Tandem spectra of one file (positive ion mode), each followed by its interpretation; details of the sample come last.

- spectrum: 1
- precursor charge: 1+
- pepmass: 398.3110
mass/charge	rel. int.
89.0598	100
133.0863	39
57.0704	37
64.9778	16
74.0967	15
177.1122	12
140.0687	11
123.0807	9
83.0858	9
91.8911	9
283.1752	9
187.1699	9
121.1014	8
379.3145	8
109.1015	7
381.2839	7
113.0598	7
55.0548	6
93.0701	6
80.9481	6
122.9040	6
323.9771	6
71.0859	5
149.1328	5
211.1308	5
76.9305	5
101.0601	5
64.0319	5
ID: Ion C19H44NO7+, likely [M+NH4]+ of C19H40O7; structure open. Likely class: Organooxygen compounds. Estimated probability 0.94. Eluted at 4.4 min.
Ranked candidates for C19H40O7 [M+NH4]+: CCCCCCCOCCOCCOCCOCCOCCOCCO: 0.35; none of these: 0.65
Peak assignments: 55.0548 = C4H7+; 57.0704 = C4H9+; 71.0859 = C5H11+; 83.0858 = C6H11+; 89.0598 = C4H9O2+; 93.0701 = C7H9+; 101.0601 = C5H9O2+; 109.1015 = C8H13+; 113.0598 = C6H9O2+; 121.1014 = C9H13+; 123.0807 = C8H11O+; 133.0863 = C6H13O3+; 149.1328 = C11H17+; 177.1122 = C8H17O4+; 187.1699 = C11H23O2+; 283.1752 = C12H27O7+

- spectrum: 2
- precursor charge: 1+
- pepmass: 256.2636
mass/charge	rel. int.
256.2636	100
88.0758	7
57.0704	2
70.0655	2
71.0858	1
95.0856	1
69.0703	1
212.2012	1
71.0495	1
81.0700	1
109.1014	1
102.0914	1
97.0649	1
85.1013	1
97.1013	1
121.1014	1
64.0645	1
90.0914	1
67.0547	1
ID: Ion formula C16H34NO+; adduct and structure open. Estimated probability 1.00. Eluted at 4.4 min.
Peak assignments: 57.0704 = C4H9+; 67.0547 = C5H7+; 69.0703 = C5H9+; 70.0655 = C4H8N+; 71.0495 = C4H7O+; 71.0858 = C5H11+; 81.0700 = C6H9+; 85.1013 = C6H13+; 88.0758 = C4H10NO+; 90.0914 = C4H12NO+; 95.0856 = C7H11+; 97.0649 = C6H9O+; 97.1013 = C7H13+; 102.0914 = C5H12NO+; 109.1014 = C8H13+; 121.1014 = C9H13+; 212.2012 = C13H26NO+ (loss of C3H8); 256.2636 = precursor

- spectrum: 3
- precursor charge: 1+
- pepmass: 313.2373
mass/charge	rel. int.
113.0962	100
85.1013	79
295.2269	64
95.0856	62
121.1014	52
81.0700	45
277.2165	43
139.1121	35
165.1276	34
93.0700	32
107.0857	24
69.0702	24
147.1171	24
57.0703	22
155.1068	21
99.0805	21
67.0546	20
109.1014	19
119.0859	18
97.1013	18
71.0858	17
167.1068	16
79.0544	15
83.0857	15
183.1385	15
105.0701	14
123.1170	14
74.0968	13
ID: Ion formula C18H33O4+; adduct and structure open. Estimated probability 0.99. Eluted at 4.5 min.
Peak assignments: 57.0703 = C4H9+; 67.0546 = C5H7+; 69.0702 = C5H9+; 71.0858 = C5H11+; 79.0544 = C6H7+; 81.0700 = C6H9+; 83.0857 = C6H11+; 85.1013 = C6H13+; 93.0700 = C7H9+; 95.0856 = C7H11+; 97.1013 = C7H13+; 99.0805 = C6H11O+; 105.0701 = C8H9+; 107.0857 = C8H11+; 109.1014 = C8H13+; 113.0962 = C7H13O+; 119.0859 = C9H11+; 121.1014 = C9H13+; 123.1170 = C9H15+; 139.1121 = C9H15O+; 147.1171 = C11H15+; 155.1068 = C9H15O2+; 165.1276 = C11H17O+; 167.1068 = C10H15O2+; 183.1385 = C11H19O2+; 277.2165 = C18H29O2+ (loss of 2 H2O); 295.2269 = C18H31O3+ (loss of H2O)

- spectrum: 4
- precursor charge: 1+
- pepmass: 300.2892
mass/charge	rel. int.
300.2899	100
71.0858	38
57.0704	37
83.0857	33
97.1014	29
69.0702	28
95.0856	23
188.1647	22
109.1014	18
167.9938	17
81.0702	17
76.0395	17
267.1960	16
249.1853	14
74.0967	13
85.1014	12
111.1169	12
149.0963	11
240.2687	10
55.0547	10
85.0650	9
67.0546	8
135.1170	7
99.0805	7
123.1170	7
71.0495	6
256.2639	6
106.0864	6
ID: Ion formula C18H38NO2+; adduct and structure open. Estimated probability 0.94. Eluted at 4.5 min.
Peak assignments: 55.0547 = C4H7+; 57.0704 = C4H9+; 67.0546 = C5H7+; 69.0702 = C5H9+; 71.0495 = C4H7O+; 71.0858 = C5H11+; 74.0967 = C4H12N+; 76.0395 = C2H6NO2+; 81.0702 = C6H9+; 83.0857 = C6H11+; 85.0650 = C5H9O+; 85.1014 = C6H13+; 95.0856 = C7H11+; 97.1014 = C7H13+; 99.0805 = C6H11O+; 106.0864 = C4H12NO2+; 109.1014 = C8H13+; 111.1169 = C8H15+; 123.1170 = C9H15+; 135.1170 = C10H15+; 188.1647 = C10H22NO2+; 240.2687 = C16H34N+ (loss of C2H4O2); 256.2639 = C16H34NO+ (loss of C2H4O); 300.2899 = precursor

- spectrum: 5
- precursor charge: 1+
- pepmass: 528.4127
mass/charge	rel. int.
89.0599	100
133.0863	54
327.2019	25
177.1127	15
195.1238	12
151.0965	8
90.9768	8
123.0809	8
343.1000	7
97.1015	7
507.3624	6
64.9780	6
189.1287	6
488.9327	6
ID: Ion C26H58NO9+, likely [M+NH4]+ of C26H54O9; structure open. Estimated probability 0.94. Eluted at 4.5 min.
Ranked candidates for C26H54O9 [M+NH4]+: CCCCCCCCCCC(O)COCCOCCOCCOCCOCCOCCOCCO: 0.15; OCCCCCCCCCCCCOCCOCCOCCOCCOCCOCCOCCO (in silico): 0.05; CCCCCCCCCCCC(O)OCCOCCOCCOCCOCCOCCOCCO (in silico): 0.03; none of these: 0.77
Peak assignments: 89.0599 = C4H9O2+; 97.1015 = C7H13+; 123.0809 = C8H11O+; 133.0863 = C6H13O3+; 151.0965 = C6H15O4+; 177.1127 = C8H17O4+; 195.1238 = C8H19O5+; 327.2019 = C14H31O8+

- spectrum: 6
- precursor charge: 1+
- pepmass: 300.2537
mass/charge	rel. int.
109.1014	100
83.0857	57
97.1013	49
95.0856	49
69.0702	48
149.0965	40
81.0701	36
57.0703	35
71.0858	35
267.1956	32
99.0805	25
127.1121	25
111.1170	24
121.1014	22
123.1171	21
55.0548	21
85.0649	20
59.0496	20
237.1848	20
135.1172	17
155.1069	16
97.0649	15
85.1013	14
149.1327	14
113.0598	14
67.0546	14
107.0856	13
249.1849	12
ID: Ion C17H34NO3+, likely [M+NH4]+ of C17H30O3; structure open. Estimated probability 0.88. Eluted at 4.5 min.
Peak assignments: 55.0548 = C4H7+; 57.0703 = C4H9+; 59.0496 = C3H7O+; 67.0546 = C5H7+; 69.0702 = C5H9+; 71.0858 = C5H11+; 81.0701 = C6H9+; 83.0857 = C6H11+; 85.0649 = C5H9O+; 85.1013 = C6H13+; 95.0856 = C7H11+; 97.0649 = C6H9O+; 97.1013 = C7H13+; 99.0805 = C6H11O+; 107.0856 = C8H11+; 109.1014 = C8H13+; 111.1170 = C8H15+; 113.0598 = C6H9O2+; 121.1014 = C9H13+; 123.1171 = C9H15+; 127.1121 = C8H15O+; 135.1172 = C10H15+; 149.0965 = C10H13O+; 149.1327 = C11H17+; 155.1069 = C9H15O2+; 237.1848 = C15H25O2+ (loss of C2H9NO)

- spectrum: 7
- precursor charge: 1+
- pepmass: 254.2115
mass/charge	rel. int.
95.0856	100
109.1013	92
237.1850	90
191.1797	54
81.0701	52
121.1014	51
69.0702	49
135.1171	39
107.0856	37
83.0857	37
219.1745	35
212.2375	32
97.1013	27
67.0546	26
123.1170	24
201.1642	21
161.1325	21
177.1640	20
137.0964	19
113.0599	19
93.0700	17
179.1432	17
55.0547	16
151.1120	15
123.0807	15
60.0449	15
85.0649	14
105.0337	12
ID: Ion formula C15H28NO2+; adduct and structure open. Estimated probability 1.00. Eluted at 4.6 min.
Peak assignments: 55.0547 = C4H7+; 67.0546 = C5H7+; 69.0702 = C5H9+; 81.0701 = C6H9+; 83.0857 = C6H11+; 85.0649 = C5H9O+; 93.0700 = C7H9+; 95.0856 = C7H11+; 97.1013 = C7H13+; 105.0337 = C7H5O+; 107.0856 = C8H11+; 109.1013 = C8H13+; 113.0599 = C6H9O2+; 121.1014 = C9H13+; 123.0807 = C8H11O+; 123.1170 = C9H15+; 135.1171 = C10H15+; 137.0964 = C9H13O+; 151.1120 = C10H15O+; 161.1325 = C12H17+ (loss of C3H11NO2); 177.1640 = C13H21+ (loss of C2H7NO2); 179.1432 = C12H19O+ (loss of C3H9NO); 191.1797 = C14H23+ (loss of CH5NO2); 201.1642 = C15H21+ (loss of 2 H2O + NH3); 219.1745 = C15H23O+ (loss of H2O + NH3); 237.1850 = C15H25O2+ (loss of NH3)

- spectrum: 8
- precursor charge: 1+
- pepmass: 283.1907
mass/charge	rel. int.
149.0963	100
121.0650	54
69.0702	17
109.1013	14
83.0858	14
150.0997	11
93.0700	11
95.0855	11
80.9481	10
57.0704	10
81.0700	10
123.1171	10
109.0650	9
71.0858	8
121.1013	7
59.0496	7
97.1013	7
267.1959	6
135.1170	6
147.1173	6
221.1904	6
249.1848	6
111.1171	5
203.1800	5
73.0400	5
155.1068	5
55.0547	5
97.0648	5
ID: Ion C16H27O4+, likely [M+H]+ of C16H26O4; structure open. Estimated probability 0.91. Eluted at 4.6 min.
Peak assignments: 55.0547 = C4H7+; 57.0704 = C4H9+; 59.0496 = C3H7O+; 69.0702 = C5H9+; 71.0858 = C5H11+; 81.0700 = C6H9+; 83.0858 = C6H11+; 93.0700 = C7H9+; 95.0855 = C7H11+; 97.0648 = C6H9O+; 97.1013 = C7H13+; 109.0650 = C7H9O+; 109.1013 = C8H13+; 111.1171 = C8H15+; 121.0650 = C8H9O+; 121.1013 = C9H13+; 123.1171 = C9H15+; 135.1170 = C10H15+; 147.1173 = C11H15+; 149.0963 = C10H13O+; 155.1068 = C9H15O2+; 203.1800 = C15H23+ (loss of CH4O4); 221.1904 = C15H25O+ (loss of CH2O3)

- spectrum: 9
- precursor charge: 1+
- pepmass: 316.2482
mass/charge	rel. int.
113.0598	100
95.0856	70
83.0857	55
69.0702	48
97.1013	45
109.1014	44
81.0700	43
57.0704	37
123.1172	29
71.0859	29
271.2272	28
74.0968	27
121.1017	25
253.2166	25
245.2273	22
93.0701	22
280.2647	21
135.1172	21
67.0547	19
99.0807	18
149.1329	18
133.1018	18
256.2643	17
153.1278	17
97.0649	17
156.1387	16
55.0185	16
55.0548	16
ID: Ion formula C17H34NO4+; adduct and structure open. Estimated probability 1.00. Eluted at 4.6 min.
Peak assignments: 55.0185 = C3H3O+; 55.0548 = C4H7+; 57.0704 = C4H9+; 67.0547 = C5H7+; 69.0702 = C5H9+; 71.0859 = C5H11+; 81.0700 = C6H9+; 83.0857 = C6H11+; 93.0701 = C7H9+; 95.0856 = C7H11+; 97.0649 = C6H9O+; 97.1013 = C7H13+; 99.0807 = C6H11O+; 109.1014 = C8H13+; 113.0598 = C6H9O2+; 121.1017 = C9H13+; 123.1172 = C9H15+; 133.1018 = C10H13+; 135.1172 = C10H15+; 149.1329 = C11H17+; 153.1278 = C10H17O+; 156.1387 = C9H18NO+; 253.2166 = C16H29O2+ (loss of CH5NO2); 271.2272 = C16H31O3+ (loss of CH3NO)

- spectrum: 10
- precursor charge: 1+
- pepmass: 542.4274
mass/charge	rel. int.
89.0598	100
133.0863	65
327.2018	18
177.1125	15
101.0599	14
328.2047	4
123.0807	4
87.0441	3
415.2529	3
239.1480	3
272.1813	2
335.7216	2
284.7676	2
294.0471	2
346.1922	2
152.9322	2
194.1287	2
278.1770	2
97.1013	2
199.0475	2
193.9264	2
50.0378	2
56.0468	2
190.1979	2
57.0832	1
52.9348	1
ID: Ion C27H60NO9+, likely [M+NH4]+ of C27H56O9; structure open. Likely class: Organooxygen compounds. Estimated probability 0.95. Eluted at 4.6 min.
Ranked candidates for C27H56O9 [M+NH4]+: CCCCCCCCCCCOCCOCCOCCOCCOCCOCCOCCOCCO: 0.18; CCCCCCCCCC(C)OCCOCCOCCOCCOCCOCCOCCOCCO (in silico): 0.10; CCCCCCCCC(CC)OCCOCCOCCOCCOCCOCCOCCOCCO (in silico): 0.04; none of these: 0.68
Peak assignments: 89.0598 = C4H9O2+; 101.0599 = C5H9O2+; 133.0863 = C6H13O3+; 177.1125 = C8H17O4+; 327.2018 = C14H31O8+

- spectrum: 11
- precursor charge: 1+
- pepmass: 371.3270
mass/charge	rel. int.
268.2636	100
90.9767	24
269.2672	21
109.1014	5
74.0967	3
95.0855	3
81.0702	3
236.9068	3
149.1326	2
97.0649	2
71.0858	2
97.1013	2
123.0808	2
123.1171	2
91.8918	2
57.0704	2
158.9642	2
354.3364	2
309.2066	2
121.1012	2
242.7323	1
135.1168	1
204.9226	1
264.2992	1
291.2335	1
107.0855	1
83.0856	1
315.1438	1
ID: C21H43N2O3, [M]+: Myristamidopropyl betaine or an isomer (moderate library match). C(C(=O)O)[N+](C)(C)CCCNC(=O)CCCCCCCCCCCCC The spectrum does not place double bonds or branches. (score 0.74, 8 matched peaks). Eluted at 4.7 min.
Peak assignments: 57.0704 = C4H9+; 71.0858 = C5H11+; 81.0702 = C6H9+; 83.0856 = C6H11+; 95.0855 = C7H11+; 109.1014 = C8H13+; 123.1171 = C9H15+; 268.2636 = C17H34NO+

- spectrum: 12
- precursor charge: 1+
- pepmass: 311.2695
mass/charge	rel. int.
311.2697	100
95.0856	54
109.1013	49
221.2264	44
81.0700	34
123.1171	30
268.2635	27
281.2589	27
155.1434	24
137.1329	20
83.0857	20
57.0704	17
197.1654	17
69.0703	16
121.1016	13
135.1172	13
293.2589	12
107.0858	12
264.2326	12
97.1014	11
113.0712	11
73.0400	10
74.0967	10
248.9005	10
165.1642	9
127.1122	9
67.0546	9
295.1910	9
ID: Ion formula C18H35N2O2+; adduct and structure open. Estimated probability 0.98. Eluted at 4.8 min.
Peak assignments: 57.0704 = C4H9+; 67.0546 = C5H7+; 69.0703 = C5H9+; 73.0400 = C2H5N2O+; 74.0967 = C4H12N+; 81.0700 = C6H9+; 83.0857 = C6H11+; 95.0856 = C7H11+; 97.1014 = C7H13+; 107.0858 = C8H11+; 109.1013 = C8H13+; 113.0712 = C5H9N2O+; 121.1016 = C9H13+; 123.1171 = C9H15+; 127.1122 = C8H15O+; 135.1172 = C10H15+; 137.1329 = C10H17+; 155.1434 = C10H19O+; 165.1642 = C12H21+; 197.1654 = C11H21N2O+; 221.2264 = C16H29+ (loss of C2H6N2O2); 264.2326 = C17H30NO+ (loss of CH5NO); 268.2635 = C17H34NO+ (loss of HNCO); 281.2589 = C17H33N2O+ (loss of CH2O); 293.2589 = C18H33N2O+ (loss of H2O); 311.2697 = precursor

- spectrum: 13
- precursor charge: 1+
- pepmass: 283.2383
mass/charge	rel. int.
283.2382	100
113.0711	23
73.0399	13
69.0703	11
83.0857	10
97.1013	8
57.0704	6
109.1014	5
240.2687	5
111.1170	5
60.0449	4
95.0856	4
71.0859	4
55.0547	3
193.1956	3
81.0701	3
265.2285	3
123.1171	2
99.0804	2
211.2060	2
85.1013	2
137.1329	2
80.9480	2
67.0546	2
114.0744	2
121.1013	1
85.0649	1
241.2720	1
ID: Precursor ion composition C16H31N2O2+; no structure assigned. Eluted at 4.8 min.
Peak assignments: 55.0547 = C4H7+; 57.0704 = C4H9+; 60.0449 = C2H6NO+; 67.0546 = C5H7+; 69.0703 = C5H9+; 71.0859 = C5H11+; 73.0399 = C2H5N2O+; 81.0701 = C6H9+; 83.0857 = C6H11+; 85.0649 = C5H9O+; 85.1013 = C6H13+; 95.0856 = C7H11+; 97.1013 = C7H13+; 99.0804 = C6H11O+; 109.1014 = C8H13+; 111.1170 = C8H15+; 113.0711 = C5H9N2O+; 121.1013 = C9H13+; 123.1171 = C9H15+; 137.1329 = C10H17+; 193.1956 = C14H25+ (loss of C2H6N2O2); 211.2060 = C14H27O+ (loss of C2H4N2O); 265.2285 = C16H29N2O+ (loss of H2O); 283.2382 = precursor

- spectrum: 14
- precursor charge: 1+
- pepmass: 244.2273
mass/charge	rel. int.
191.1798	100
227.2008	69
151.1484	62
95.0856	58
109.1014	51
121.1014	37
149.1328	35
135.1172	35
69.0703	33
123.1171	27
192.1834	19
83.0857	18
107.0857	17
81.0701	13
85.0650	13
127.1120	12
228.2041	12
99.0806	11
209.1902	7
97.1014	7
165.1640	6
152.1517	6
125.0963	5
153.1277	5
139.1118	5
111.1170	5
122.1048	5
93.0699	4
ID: Ion formula C14H30NO2+; adduct and structure open. Estimated probability 1.00. Eluted at 4.8 min.
Peak assignments: 69.0703 = C5H9+; 81.0701 = C6H9+; 83.0857 = C6H11+; 85.0650 = C5H9O+; 93.0699 = C7H9+; 95.0856 = C7H11+; 97.1014 = C7H13+; 99.0806 = C6H11O+; 107.0857 = C8H11+; 109.1014 = C8H13+; 111.1170 = C8H15+; 121.1014 = C9H13+; 123.1171 = C9H15+; 125.0963 = C8H13O+; 127.1120 = C8H15O+; 149.1328 = C11H17+ (loss of C3H13NO2); 151.1484 = C11H19+ (loss of C3H11NO2); 165.1640 = C12H21+ (loss of C2H9NO2); 191.1798 = C14H23+ (loss of 2 H2O + NH3); 209.1902 = C14H25O+ (loss of H2O + NH3); 227.2008 = C14H27O2+ (loss of NH3)

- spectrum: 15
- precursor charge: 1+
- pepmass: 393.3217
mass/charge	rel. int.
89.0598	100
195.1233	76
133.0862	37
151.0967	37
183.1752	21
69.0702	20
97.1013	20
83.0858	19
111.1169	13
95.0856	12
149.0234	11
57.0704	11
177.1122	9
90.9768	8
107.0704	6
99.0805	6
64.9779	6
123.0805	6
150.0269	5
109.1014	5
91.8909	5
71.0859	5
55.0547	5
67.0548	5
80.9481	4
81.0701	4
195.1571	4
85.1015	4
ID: Ion C21H45O6+, likely [M+H]+ of C21H44O6; structure open. Estimated probability 0.98. Eluted at 4.9 min.
Peak assignments: 55.0547 = C4H7+; 57.0704 = C4H9+; 67.0548 = C5H7+; 69.0702 = C5H9+; 71.0859 = C5H11+; 81.0701 = C6H9+; 83.0858 = C6H11+; 95.0856 = C7H11+; 97.1013 = C7H13+; 99.0805 = C6H11O+; 107.0704 = C4H11O3+; 109.1014 = C8H13+; 111.1169 = C8H15+; 123.0805 = C8H11O+; 151.0967 = C6H15O4+; 183.1752 = C12H23O+; 195.1233 = C8H19O5+

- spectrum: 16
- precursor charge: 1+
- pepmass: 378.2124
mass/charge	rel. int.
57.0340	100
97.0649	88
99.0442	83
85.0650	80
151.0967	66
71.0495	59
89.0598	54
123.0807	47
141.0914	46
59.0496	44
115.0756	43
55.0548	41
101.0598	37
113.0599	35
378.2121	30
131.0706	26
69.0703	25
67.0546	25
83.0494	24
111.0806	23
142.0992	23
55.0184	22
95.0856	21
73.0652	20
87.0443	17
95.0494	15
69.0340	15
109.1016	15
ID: Ion formula C17H32NO8+; adduct and structure open. Estimated probability 0.91. Eluted at 5.0 min.
Ranked candidates for C17H28O8 [M+NH4]+: C(OCC(COCC1CO1)(COCC1CO1)COCC1CO1)C1CO1: 0.23; none of these: 0.77
Peak assignments: 55.0184 = C3H3O+; 55.0548 = C4H7+; 57.0340 = C3H5O+; 59.0496 = C3H7O+; 67.0546 = C5H7+; 69.0340 = C4H5O+; 69.0703 = C5H9+; 71.0495 = C4H7O+; 73.0652 = C4H9O+; 83.0494 = C5H7O+; 85.0650 = C5H9O+; 87.0443 = C4H7O2+; 89.0598 = C4H9O2+; 95.0494 = C6H7O+; 95.0856 = C7H11+; 97.0649 = C6H9O+; 99.0442 = C5H7O2+; 101.0598 = C5H9O2+; 109.1016 = C8H13+; 111.0806 = C7H11O+; 113.0599 = C6H9O2+; 115.0756 = C6H11O2+; 123.0807 = C8H11O+; 131.0706 = C6H11O3+; 141.0914 = C8H13O2+; 151.0967 = C6H15O4+; 378.2121 = precursor

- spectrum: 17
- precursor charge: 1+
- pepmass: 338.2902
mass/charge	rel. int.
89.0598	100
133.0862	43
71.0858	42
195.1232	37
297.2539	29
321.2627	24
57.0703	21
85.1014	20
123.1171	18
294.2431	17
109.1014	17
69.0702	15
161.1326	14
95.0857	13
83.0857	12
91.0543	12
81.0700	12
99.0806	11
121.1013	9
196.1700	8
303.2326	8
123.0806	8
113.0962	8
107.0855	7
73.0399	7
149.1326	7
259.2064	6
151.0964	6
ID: Ion C17H40NO5+, likely [M+NH4]+ of C17H36O5; structure open. Likely class: Organooxygen compounds. Estimated probability 0.93. Eluted at 5.1 min.
Ranked candidates for C17H36O5 [M+NH4]+: 2-[2-[2-(2-nonoxyethoxy)ethoxy]ethoxy]ethanol, CCCCCCCCCOCCOCCOCCOCCO: 0.10; 2-[2-[2-[2-(6-methyloctoxy)ethoxy]ethoxy]ethoxy]ethanol, CCC(C)CCCCCOCCOCCOCCOCCO: 0.05; 2-[2-[2-[2-(7-methyloctoxy)ethoxy]ethoxy]ethoxy]ethanol, CC(C)CCCCCCOCCOCCOCCOCCO: 0.03; none of these: 0.82
Peak assignments: 57.0703 = C4H9+; 69.0702 = C5H9+; 71.0858 = C5H11+; 81.0700 = C6H9+; 83.0857 = C6H11+; 85.1014 = C6H13+; 91.0543 = C7H7+; 95.0857 = C7H11+; 99.0806 = C6H11O+; 107.0855 = C8H11+; 109.1014 = C8H13+; 113.0962 = C7H13O+; 121.1013 = C9H13+; 123.0806 = C8H11O+; 123.1171 = C9H15+; 149.1326 = C11H17+; 151.0964 = C6H15O4+; 161.1326 = C12H17+; 195.1232 = C8H19O5+

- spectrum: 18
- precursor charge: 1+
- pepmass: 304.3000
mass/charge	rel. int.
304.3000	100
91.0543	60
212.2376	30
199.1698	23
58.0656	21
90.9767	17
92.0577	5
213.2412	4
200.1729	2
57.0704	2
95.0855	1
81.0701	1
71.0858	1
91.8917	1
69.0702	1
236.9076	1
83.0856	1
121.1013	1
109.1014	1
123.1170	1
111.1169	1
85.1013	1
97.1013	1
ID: Benzododecinium, CCCCCCCCCCCC[N+](C)(C)Cc1ccccc1 or a close isomer (C21H38N, [M]+). Estimated probability 0.92. Eluted at 5.1 min.
Ranked candidates for C21H38N [M]+: Benzododecinium, CCCCCCCCCCCC[N+](C)(C)Cc1ccccc1: 0.92; none of these: 0.08
Peak assignments: 58.0656 = C3H8N+; 91.0543 = C7H7+; 212.2376 = C14H30N+ (loss of C7H8); 304.3000 = precursor

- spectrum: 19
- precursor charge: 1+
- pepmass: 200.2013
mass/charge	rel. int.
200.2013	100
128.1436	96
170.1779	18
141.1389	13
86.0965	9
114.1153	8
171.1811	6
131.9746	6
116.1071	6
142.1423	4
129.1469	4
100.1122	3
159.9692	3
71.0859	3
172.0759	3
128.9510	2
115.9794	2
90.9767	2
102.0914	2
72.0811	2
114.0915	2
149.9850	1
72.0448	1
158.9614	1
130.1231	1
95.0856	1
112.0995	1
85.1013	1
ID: Ion C12H26NO+, likely [M+H]+ of C12H25NO; structure open. Estimated probability 0.92. Eluted at 5.1 min.
Peak assignments: 86.0965 = C5H12N+; 116.1071 = C6H14NO+ (loss of C6H12); 128.1436 = C8H18N+ (loss of C4H8O); 200.2013 = precursor

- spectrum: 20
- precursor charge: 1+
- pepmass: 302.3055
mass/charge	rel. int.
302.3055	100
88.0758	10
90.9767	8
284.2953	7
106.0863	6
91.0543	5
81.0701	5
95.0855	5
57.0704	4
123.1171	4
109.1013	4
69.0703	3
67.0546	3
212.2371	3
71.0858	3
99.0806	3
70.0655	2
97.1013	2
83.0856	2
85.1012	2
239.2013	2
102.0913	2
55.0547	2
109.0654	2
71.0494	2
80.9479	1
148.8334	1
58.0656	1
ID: Ion formula C18H40NO2+; adduct and structure open. Estimated probability 1.00. Eluted at 5.2 min.
Peak assignments: 55.0547 = C4H7+; 57.0704 = C4H9+; 67.0546 = C5H7+; 69.0703 = C5H9+; 71.0494 = C4H7O+; 71.0858 = C5H11+; 81.0701 = C6H9+; 83.0856 = C6H11+; 85.1012 = C6H13+; 95.0855 = C7H11+; 97.1013 = C7H13+; 99.0806 = C6H11O+; 109.1013 = C8H13+; 123.1171 = C9H15+; 212.2371 = C14H30N+ (loss of C4H10O2); 284.2953 = C18H38NO+ (loss of H2O); 302.3055 = precursor

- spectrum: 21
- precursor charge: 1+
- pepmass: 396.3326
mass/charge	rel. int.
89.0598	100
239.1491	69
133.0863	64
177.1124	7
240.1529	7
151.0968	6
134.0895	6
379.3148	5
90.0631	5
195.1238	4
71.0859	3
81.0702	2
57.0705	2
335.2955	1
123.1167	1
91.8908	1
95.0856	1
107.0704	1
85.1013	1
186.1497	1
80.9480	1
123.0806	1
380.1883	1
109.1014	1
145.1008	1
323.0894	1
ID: Ion C20H46NO6+, likely [M+NH4]+ of C20H42O6; structure open. Likely class: Organooxygen compounds. Estimated probability 0.94. Eluted at 5.3 min.
Ranked candidates for C20H42O6 [M+NH4]+: 2-[2-[2-[2-(2-decoxyethoxy)ethoxy]ethoxy]ethoxy]ethanol, CCCCCCCCCCOCCOCCOCCOCCOCCO: 0.52; CCCCC(C)CCCCOCCOCCOCCOCCOCCO: 0.06; CCCCCCC(C)CCOCCOCCOCCOCCOCCO: 0.05; CC(C)CCCCCCCOCCOCCOCCOCCOCCO: 0.04; CCCCCC(C)CCCOCCOCCOCCOCCOCCO: 0.04; none of these: 0.29
Peak assignments: 89.0598 = C4H9O2+; 133.0863 = C6H13O3+; 151.0968 = C6H15O4+; 177.1124 = C8H17O4+; 195.1238 = C8H19O5+; 239.1491 = C10H23O6+

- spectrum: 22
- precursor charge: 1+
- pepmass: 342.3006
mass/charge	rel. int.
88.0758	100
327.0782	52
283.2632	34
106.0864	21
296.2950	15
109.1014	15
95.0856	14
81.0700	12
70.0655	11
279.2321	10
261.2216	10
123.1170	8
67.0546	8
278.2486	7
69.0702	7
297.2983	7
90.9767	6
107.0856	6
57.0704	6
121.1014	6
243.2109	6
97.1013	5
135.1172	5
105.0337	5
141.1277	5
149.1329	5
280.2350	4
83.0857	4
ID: Ion formula C20H40NO3+; adduct and structure open. Estimated probability 0.97. Eluted at 5.4 min.
Peak assignments: 57.0704 = C4H9+; 67.0546 = C5H7+; 69.0702 = C5H9+; 81.0700 = C6H9+; 83.0857 = C6H11+; 95.0856 = C7H11+; 97.1013 = C7H13+; 105.0337 = C7H5O+; 107.0856 = C8H11+; 109.1014 = C8H13+; 121.1014 = C9H13+; 123.1170 = C9H15+; 135.1172 = C10H15+; 141.1277 = C9H17O+; 149.1329 = C11H17+; 243.2109 = C18H27+ (loss of C2H13NO3); 261.2216 = C18H29O+ (loss of C2H11NO2); 278.2486 = C18H32NO+ (loss of C2H8O2); 279.2321 = C18H31O2+ (loss of C2H9NO); 283.2632 = C18H35O2+ (loss of C2H5NO); 296.2950 = C19H38NO+ (loss of CH2O2)

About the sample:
Acquired on: Q Exactive
Sample metadata: run type: blank
Project: U19 T1000 Serum Untargeted Metabolomics
Tags: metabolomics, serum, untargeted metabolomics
